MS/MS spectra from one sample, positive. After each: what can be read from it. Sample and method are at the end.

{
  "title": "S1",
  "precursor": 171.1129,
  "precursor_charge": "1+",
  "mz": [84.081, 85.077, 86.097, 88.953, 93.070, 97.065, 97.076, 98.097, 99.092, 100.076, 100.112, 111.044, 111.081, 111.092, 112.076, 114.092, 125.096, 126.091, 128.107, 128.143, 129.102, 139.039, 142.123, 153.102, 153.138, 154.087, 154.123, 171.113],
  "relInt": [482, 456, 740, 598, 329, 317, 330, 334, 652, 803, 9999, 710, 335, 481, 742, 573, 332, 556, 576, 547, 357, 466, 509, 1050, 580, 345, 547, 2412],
  "annotation": ["C5H10N+ loss of C3H5NO2", "C4H9N2+ loss of C4H6O2", "C5H12N+ loss of C3H3NO2", "", "", "", "", "", "C5H11N2+ loss of C3H4O2", "C5H10NO+ loss of C3H5NO", "C6H14N+ loss of C2HNO2", "C6H7O2+ loss of C2H8N2", "", "C6H11N2+ loss of C2H4O2", "C6H10NO+ loss of C2H5NO", "C6H12NO+ loss of C2H3NO", "", "C7H12NO+ loss of CH3NO", "C7H14NO+ loss of HNCO", "", "", "", "", "C8H13N2O+ loss of H2O", "", "", "", "precursor"]
}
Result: Composition C8H15N2O2+; not identified further. Confidence 0.99. Observed at 0.5 min.

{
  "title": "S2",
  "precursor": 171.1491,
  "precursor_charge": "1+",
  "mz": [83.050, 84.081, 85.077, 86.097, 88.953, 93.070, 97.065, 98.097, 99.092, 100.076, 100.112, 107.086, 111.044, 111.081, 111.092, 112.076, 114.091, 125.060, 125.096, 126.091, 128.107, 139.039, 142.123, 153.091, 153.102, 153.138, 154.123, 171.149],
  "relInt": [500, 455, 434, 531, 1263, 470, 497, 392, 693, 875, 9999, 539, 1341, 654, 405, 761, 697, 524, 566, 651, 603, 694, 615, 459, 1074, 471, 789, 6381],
  "annotation": ["C5H7O+ loss of C4H12N2", "C5H10N+ loss of C4H9NO", "C4H9N2+ loss of C5H10O", "C5H12N+ loss of C4H7NO", "", "C7H9+ loss of C2H10N2O", "C6H9O+ loss of C3H10N2", "", "C5H11N2+ loss of C4H8O", "C5H10NO+ loss of C4H9N", "C6H14N+ loss of C3H5NO", "C8H11+ loss of CH8N2O", "", "C7H11O+ loss of C2H8N2", "C6H11N2+ loss of C3H8O", "C6H10NO+ loss of C3H9N", "C6H12NO+ loss of C3H7N", "", "C8H13O+ loss of CH6N2", "C7H12NO+ loss of C2H7N", "C7H14NO+ loss of C2H5N", "", "C8H16NO+ loss of CH3N", "", "", "C9H17N2+ loss of H2O", "C9H16NO+ loss of NH3", "precursor"]
}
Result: Ion C9H19N2O+, likely [M+H]+ of C9H18N2O; structure open. Confidence 0.91. Observed at 0.5 min.

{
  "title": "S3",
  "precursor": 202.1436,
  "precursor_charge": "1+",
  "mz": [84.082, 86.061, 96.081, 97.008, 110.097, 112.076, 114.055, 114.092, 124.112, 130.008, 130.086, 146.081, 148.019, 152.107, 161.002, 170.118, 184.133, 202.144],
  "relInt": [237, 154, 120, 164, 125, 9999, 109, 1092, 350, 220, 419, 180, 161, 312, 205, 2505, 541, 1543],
  "annotation": ["", "", "", "", "", "C6H10NO+ loss of C4H10O2", "", "C6H12NO+ loss of C4H8O2", "", "", "C6H12NO2+ loss of C4H8O", "", "", "", "", "C9H16NO2+ loss of CH4O", "C10H18NO2+ loss of H2O", "precursor"]
}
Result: Ion C10H20NO3+, likely [M+H]+ of C10H19NO3; structure open. Confidence 0.87. Observed at 0.9 min.

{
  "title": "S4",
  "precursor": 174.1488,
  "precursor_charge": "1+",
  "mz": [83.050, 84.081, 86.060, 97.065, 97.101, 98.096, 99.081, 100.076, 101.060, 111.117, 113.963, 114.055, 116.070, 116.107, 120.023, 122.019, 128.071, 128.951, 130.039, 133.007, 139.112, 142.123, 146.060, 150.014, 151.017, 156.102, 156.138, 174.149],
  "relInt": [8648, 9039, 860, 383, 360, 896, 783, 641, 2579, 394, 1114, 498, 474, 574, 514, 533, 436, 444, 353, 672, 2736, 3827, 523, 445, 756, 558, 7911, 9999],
  "annotation": ["C5H7O+ loss of C4H13NO", "", "", "C6H9O+ loss of C3H11NO", "", "", "C6H11O+ loss of C3H9NO", "", "C5H9O2+ loss of C4H11N", "C8H15+ loss of CH5NO2", "", "", "", "", "", "", "", "", "", "", "C9H15O+ loss of H2O + NH3", "", "", "", "", "", "C9H18NO+ loss of H2O", "precursor"]
}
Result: Composition C9H20NO2+; not identified further. Confidence 1.00. Observed at 1.0 min.

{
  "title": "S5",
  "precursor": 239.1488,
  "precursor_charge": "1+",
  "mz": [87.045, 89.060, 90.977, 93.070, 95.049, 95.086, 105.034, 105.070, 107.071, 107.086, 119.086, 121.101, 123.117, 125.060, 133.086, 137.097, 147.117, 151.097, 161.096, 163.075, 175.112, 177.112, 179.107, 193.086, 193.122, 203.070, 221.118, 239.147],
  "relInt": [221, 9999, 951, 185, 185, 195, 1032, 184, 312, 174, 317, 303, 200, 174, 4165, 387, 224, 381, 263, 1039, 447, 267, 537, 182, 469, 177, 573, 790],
  "annotation": ["", "C4H9O2+", "", "", "", "", "C7H5O+", "", "", "", "", "", "", "", "C6H13O3+", "", "", "", "", "", "", "", "", "", "", "", "", "precursor"]
}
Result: Composition C10H23O6+; not identified further. Likely class: Organooxygen compounds. May be an in-source fragment. Confidence 1.00. Observed at 1.3 min.

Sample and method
Mass spectrometer: Q Exactive
Run details: run type: blank
Dataset: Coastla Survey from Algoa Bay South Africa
